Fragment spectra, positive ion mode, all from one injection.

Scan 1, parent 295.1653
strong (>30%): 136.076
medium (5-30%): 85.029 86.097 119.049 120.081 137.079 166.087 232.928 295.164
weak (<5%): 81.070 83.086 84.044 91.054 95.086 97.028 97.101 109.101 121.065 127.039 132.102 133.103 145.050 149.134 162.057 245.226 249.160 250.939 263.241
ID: C15H22N2O4, [M+H]+: H-Tyr-Leu-OH or an isomer (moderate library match). CC(C)CC(NC(=O)C(N)Cc1ccc(O)cc1)C(=O)O The isomer H-Tyr-Ile-OH (CCC(C)C(NC(=O)C(N)Cc1ccc(O)cc1)C(=O)O) fits about as well. Class: Organic acids and derivatives / Carboxylic acids and derivatives. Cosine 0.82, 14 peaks. RT = 1.5 min.
Annotated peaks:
295.164 precursor
249.160 C14H21N2O2+ loss of CH2O2
166.087 C9H12NO2+
136.076 C8H10NO+
132.102 C6H14NO2+
121.065 C8H9O+
120.081 C8H10N+
119.049 C8H7O+
91.054 C7H7+
86.097 C5H12N+
84.044 C4H6NO+

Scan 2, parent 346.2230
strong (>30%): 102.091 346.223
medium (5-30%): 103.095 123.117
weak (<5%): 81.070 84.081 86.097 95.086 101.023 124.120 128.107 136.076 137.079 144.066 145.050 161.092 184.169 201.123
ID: Likely formula C17H31NO6 ([M+H]+, ion C17H32NO6+). RT = 1.2 min.
Chance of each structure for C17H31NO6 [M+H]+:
16% CC1(C)CC(OC(=O)CCC(=O)OCCO)CC(C)(C)N1CCO (in silico)
5% CC1(C)CC(OCCOC(=O)CCC(=O)O)CC(C)(C)N1CCO (in silico)
79% none of these
Annotated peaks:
346.223 precursor
145.050 C6H9O4+
136.076 C8H10NO+
123.117 C9H15+
102.091 C5H12NO+
84.081 C5H10N+
81.070 C6H9+

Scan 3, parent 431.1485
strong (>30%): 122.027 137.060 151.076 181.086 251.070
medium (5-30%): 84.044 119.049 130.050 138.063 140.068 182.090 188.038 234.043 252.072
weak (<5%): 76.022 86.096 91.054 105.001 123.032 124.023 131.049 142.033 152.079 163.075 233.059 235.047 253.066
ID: Likely formula C18H26N2O8S ([M+H]+, ion C18H27N2O8S+). Class: Carboxylic acids and derivatives. RT = 1.4 min.
Chance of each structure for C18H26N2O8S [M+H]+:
11% COc1cc(C(CCO)SCC(NC(=O)CCC(N)C(=O)O)C(=O)O)ccc1O (in silico)
89% none of these
Annotated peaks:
234.043 C8H12NO5S+
188.038 C7H10NO3S+
181.086 C10H13O3+
151.076 C9H11O2+
137.060 C8H9O2+
130.050 C5H8NO3+
122.027 C3H8NO2S+
119.049 C8H7O+
84.044 C4H6NO+

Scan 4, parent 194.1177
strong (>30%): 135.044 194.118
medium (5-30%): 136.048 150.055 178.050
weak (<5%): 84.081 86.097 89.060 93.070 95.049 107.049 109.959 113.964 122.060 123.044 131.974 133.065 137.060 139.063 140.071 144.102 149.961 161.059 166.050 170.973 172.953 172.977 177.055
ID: The ion is C11H16NO2+. RT = 1.4 min.
Annotated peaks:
194.118 precursor
150.055 C8H8NO2+ loss of C3H8
140.071 C7H10NO2+ loss of C4H6
135.044 C8H7O2+ loss of C3H9N
107.049 C7H7O+ loss of C4H9NO
86.097 C5H12N+

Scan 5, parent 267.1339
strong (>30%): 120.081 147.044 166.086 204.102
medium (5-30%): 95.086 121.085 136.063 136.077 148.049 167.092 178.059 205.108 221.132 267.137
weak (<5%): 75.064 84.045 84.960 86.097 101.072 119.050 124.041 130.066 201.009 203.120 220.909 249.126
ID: Likely formula C13H18N2O4 ([M+H]+, ion C13H19N2O4+). Class: Carboxylic acids and derivatives. RT = 1.1 min.
Annotated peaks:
267.137 precursor
204.102 C12H14NO2+ loss of CH5NO2
166.086 C9H12NO2+
147.044 C9H7O2+
120.081 C8H10N+
95.086 C7H11+

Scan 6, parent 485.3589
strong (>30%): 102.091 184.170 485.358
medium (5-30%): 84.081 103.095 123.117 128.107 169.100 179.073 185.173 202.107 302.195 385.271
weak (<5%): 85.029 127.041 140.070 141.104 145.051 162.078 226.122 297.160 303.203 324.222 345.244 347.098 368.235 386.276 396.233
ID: Likely formula C26H48N2O6 ([M+H]+, ion C26H49N2O6+). RT = 1.2 min.
Chance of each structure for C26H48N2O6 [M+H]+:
49% CC1(C)CC(OC(=O)CCC(=O)OC2CC(C)(C)N(CCO)C(C)(C)C2)CC(C)(C)N1CCO
5% CCON1C(C)(C)CC(OC(=O)CCC(=O)OC2CC(C)(C)N(OCC)C(C)(C)C2)CC1(C)C
46% none of these
Annotated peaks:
485.358 precursor
385.271 C20H37N2O5+
302.195 C15H28NO5+
226.122 C15H16NO+
202.107 C9H16NO4+
184.170 C11H22NO+
140.070 C7H10NO2+
128.107 C7H14NO+
123.117 C9H15+
102.091 C5H12NO+
84.081 C5H10N+

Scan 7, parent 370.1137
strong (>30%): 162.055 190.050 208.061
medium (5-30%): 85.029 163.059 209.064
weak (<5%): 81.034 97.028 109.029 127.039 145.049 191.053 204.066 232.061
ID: Likely formula C16H19NO9 ([M+H]+, ion C16H20NO9+). Class: Indoles and derivatives. RT = 1.4 min.
Chance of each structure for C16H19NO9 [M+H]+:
15% 7-hydroxy-2-oxindole-3-acetic acid beta-glucoside, O=C(O)CC1C(=O)Nc2c(OC3OC(CO)C(O)C(O)C3O)cccc21
85% none of these
Annotated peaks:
208.061 C10H10NO4+
204.066 C11H10NO3+
190.050 C10H8NO3+
162.055 C9H8NO2+
85.029 C4H5O2+

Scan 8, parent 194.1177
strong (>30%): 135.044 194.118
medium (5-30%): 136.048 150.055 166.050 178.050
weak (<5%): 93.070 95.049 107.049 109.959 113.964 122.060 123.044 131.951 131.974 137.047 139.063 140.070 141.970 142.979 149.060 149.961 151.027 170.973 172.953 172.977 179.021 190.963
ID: The ion is C11H16NO2+. RT = 1.2 min.
Annotated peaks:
194.118 precursor
150.055 C8H8NO2+ loss of C3H8
140.070 C7H10NO2+ loss of C4H6
135.044 C8H7O2+ loss of C3H9N
107.049 C7H7O+ loss of C4H9NO

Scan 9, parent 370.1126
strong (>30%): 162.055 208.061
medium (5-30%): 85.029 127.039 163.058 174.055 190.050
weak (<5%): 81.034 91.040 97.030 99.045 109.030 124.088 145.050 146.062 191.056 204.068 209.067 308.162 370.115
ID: Likely formula C16H19NO9 ([M+H]+, ion C16H20NO9+). Class: Indoles and derivatives. RT = 1.3 min.
Chance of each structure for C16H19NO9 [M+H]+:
15% 7-hydroxy-2-oxindole-3-acetic acid beta-glucoside, O=C(O)CC1C(=O)Nc2c(OC3OC(CO)C(O)C(O)C3O)cccc21
85% none of these
Annotated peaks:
370.115 precursor
208.061 C10H10NO4+
190.050 C10H8NO3+
174.055 C10H8NO2+
162.055 C9H8NO2+
127.039 C6H7O3+
85.029 C4H5O2+

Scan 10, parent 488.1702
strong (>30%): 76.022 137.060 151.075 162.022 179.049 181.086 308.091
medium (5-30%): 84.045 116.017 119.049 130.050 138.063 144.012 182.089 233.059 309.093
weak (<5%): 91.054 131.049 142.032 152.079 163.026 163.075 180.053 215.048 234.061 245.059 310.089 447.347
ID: Likely formula C20H29N3O9S ([M+H]+, ion C20H30N3O9S+). Class: Carboxylic acids and derivatives. RT = 1.3 min.
Chance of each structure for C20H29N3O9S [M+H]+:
18% COc1cc(C(CCO)SCC(NC(=O)CCC(N)C(=O)O)C(=O)NCC(=O)O)ccc1O (in silico)
6% COc1cc(CC(CO)SCC(NC(=O)CCC(N)C(=O)O)C(=O)NCC(=O)O)ccc1O
76% none of these
Annotated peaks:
181.086 C10H13O3+
162.022 C5H8NO3S+
151.075 C9H11O2+
144.012 C5H6NO2S+
137.060 C8H9O2+
131.049 C9H7O+
130.050 C5H8NO3+
119.049 C8H7O+
116.017 C4H6NOS+
84.045 C4H6NO+
76.022 C2H6NS+

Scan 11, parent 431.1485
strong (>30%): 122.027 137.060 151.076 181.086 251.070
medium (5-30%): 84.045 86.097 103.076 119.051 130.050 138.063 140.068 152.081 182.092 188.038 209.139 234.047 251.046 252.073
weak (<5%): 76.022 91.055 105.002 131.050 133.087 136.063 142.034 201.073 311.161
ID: Likely formula C18H26N2O8S ([M+H]+, ion C18H27N2O8S+). Class: Carboxylic acids and derivatives. RT = 1.2 min.
Chance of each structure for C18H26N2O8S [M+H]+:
11% COc1cc(C(CCO)SCC(NC(=O)CCC(N)C(=O)O)C(=O)O)ccc1O (in silico)
89% none of these
Annotated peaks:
234.047 C11H10N2O2S+•
209.139 C9H21O5+
188.038 C7H10NO3S+
181.086 C10H13O3+
151.076 C9H11O2+
137.060 C8H9O2+
130.050 C5H8NO3+
122.027 C3H8NO2S+
103.076 C5H11O2+
86.097 C5H12N+
84.045 C4H6NO+

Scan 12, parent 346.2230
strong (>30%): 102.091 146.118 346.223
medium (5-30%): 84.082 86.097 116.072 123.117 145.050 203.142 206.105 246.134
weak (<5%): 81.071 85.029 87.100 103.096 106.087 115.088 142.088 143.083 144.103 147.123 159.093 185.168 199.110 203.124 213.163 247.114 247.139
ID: Likely formula C17H31NO6 ([M+H]+, ion C17H32NO6+). RT = 1.5 min.
Chance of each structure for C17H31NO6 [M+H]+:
15% CC1(C)CC(O)CC(C)(C)N1CCOCCOC(=O)CCC(=O)O (in silico)
85% none of these
Annotated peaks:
346.223 precursor
246.134 C11H20NO5+
203.142 C14H19O+
146.118 C7H16NO2+
145.050 C6H9O4+
123.117 C9H15+
106.087 C4H12NO2+
102.091 C5H12NO+
86.097 C5H12N+
84.082 C5H10N+
81.071 C6H9+

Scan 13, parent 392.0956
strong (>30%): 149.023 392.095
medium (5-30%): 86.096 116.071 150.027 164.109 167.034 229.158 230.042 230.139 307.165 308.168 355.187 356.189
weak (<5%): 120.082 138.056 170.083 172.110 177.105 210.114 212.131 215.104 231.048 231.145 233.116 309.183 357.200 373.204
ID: Likely formula C16H19NO9 ([M+Na]+, ion C16H19NNaO9+). This ion alone may not settle the call. RT = 1.4 min.
Annotated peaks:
392.095 precursor
230.042 C10H9NNaO4+
172.110 C10H15NNa+
167.034 C8H7O4+
149.023 C8H5O3+
116.071 C5H10NO2+
86.096 C5H12N+

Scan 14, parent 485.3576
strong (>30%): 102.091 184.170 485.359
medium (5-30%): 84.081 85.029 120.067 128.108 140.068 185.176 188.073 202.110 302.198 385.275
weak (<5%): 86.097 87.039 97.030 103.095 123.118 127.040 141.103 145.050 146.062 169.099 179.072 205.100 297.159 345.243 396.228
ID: Likely formula C26H48N2O6 ([M+H]+, ion C26H49N2O6+). RT = 1.1 min.
Chance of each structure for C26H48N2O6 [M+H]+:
49% CC1(C)CC(OC(=O)CCC(=O)OC2CC(C)(C)N(CCO)C(C)(C)C2)CC(C)(C)N1CCO
5% CCON1C(C)(C)CC(OC(=O)CCC(=O)OC2CC(C)(C)N(OCC)C(C)(C)C2)CC1(C)C
46% none of these
Annotated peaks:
485.359 precursor
385.275 C25H37O3+
302.198 C15H28NO5+
184.170 C11H22NO+
102.091 C5H12NO+
85.029 C4H5O2+
84.081 C5H10N+

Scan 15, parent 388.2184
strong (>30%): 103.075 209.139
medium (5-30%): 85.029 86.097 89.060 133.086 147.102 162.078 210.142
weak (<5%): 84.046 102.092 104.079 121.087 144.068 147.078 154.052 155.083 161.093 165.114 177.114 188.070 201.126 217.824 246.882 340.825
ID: Likely formula C15H30O10 ([M+NH4]+, ion C15H34NO10+). Class: Organooxygen compounds. RT = 1.1 min.
Chance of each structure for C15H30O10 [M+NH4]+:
22% COCCOCCOCCOCCOC1OC(CO)C(O)C(O)C1O (in silico)
78% none of these
Annotated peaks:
209.139 C9H21O5+
147.102 C7H15O3+
133.086 C6H13O3+
103.075 C5H11O2+
89.060 C4H9O2+
85.029 C4H5O2+

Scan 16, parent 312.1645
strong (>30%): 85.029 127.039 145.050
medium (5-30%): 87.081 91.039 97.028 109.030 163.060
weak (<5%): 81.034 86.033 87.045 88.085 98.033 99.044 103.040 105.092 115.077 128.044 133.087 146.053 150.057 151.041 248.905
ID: Likely formula C12H22O8 ([M+NH4]+, ion C12H26NO8+). RT = 1.5 min.
Annotated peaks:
163.060 C6H11O5+
145.050 C6H9O4+
127.039 C6H7O3+
99.044 C5H7O2+
97.028 C5H5O2+
91.039 C3H7O3+
87.081 C5H11O+
85.029 C4H5O2+
81.034 C5H5O+

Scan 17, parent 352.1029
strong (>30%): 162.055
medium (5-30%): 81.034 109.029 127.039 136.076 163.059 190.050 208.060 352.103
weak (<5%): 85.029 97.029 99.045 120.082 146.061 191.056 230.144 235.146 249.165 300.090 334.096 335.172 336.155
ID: The ion is C16H18NO8+. This ion alone may not settle the call. RT = 1.3 min.
Annotated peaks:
352.103 precursor
208.060 C10H10NO4+
190.050 C10H8NO3+
162.055 C9H8NO2+
136.076 C8H10NO+
127.039 C6H7O3+
109.029 C6H5O2+
81.034 C5H5O+

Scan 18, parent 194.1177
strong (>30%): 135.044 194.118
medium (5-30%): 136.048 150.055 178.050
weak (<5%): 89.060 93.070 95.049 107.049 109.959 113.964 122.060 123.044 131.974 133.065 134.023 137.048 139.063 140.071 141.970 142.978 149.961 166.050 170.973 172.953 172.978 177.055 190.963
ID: The ion is C11H16NO2+. RT = 1.3 min.
Annotated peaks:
194.118 precursor
150.055 C8H8NO2+ loss of C3H8
140.071 C7H10NO2+ loss of C4H6
135.044 C8H7O2+ loss of C3H9N
107.049 C7H7O+ loss of C4H9NO

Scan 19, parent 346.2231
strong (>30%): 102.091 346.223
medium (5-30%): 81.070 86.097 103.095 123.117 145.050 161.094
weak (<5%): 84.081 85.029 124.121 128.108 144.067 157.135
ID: Likely formula C17H31NO6 ([M+H]+, ion C17H32NO6+). RT = 1.3 min.
Chance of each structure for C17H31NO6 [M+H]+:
16% CC1(C)CC(OC(=O)CCC(=O)OCCO)CC(C)(C)N1CCO (in silico)
5% CC1(C)CC(OCCOC(=O)CCC(=O)O)CC(C)(C)N1CCO (in silico)
79% none of these
Annotated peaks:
346.223 precursor
145.050 C6H9O4+
123.117 C9H15+
102.091 C5H12NO+
86.097 C5H12N+
84.081 C5H10N+
81.070 C6H9+

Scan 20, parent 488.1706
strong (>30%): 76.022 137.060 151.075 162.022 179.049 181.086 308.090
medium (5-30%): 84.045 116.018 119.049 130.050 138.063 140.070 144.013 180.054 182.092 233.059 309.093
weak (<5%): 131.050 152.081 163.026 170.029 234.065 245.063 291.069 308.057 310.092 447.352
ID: Likely formula C20H29N3O9S ([M+H]+, ion C20H30N3O9S+). Class: Carboxylic acids and derivatives. RT = 1.1 min.
Chance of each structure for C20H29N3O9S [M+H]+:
18% COc1cc(C(CCO)SCC(NC(=O)CCC(N)C(=O)O)C(=O)NCC(=O)O)ccc1O (in silico)
6% COc1cc(CC(CO)SCC(NC(=O)CCC(N)C(=O)O)C(=O)NCC(=O)O)ccc1O
76% none of these
Annotated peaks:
291.069 C15H15O4S+
181.086 C10H13O3+
162.022 C5H8NO3S+
151.075 C9H11O2+
144.013 CH6NO7+
140.070 C7H10NO2+
137.060 C8H9O2+
130.050 C5H8NO3+
119.049 C8H7O+
84.045 C4H6NO+
76.022 C2H6NS+

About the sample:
Organism or sample type: Zea mays with Bacillus subtilis
Instrument: Q-Exactive
Preparation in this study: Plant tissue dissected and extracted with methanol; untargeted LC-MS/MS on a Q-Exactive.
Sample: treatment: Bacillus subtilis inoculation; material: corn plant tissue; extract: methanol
Title: Corn-Bacillus Interaction V
Tags: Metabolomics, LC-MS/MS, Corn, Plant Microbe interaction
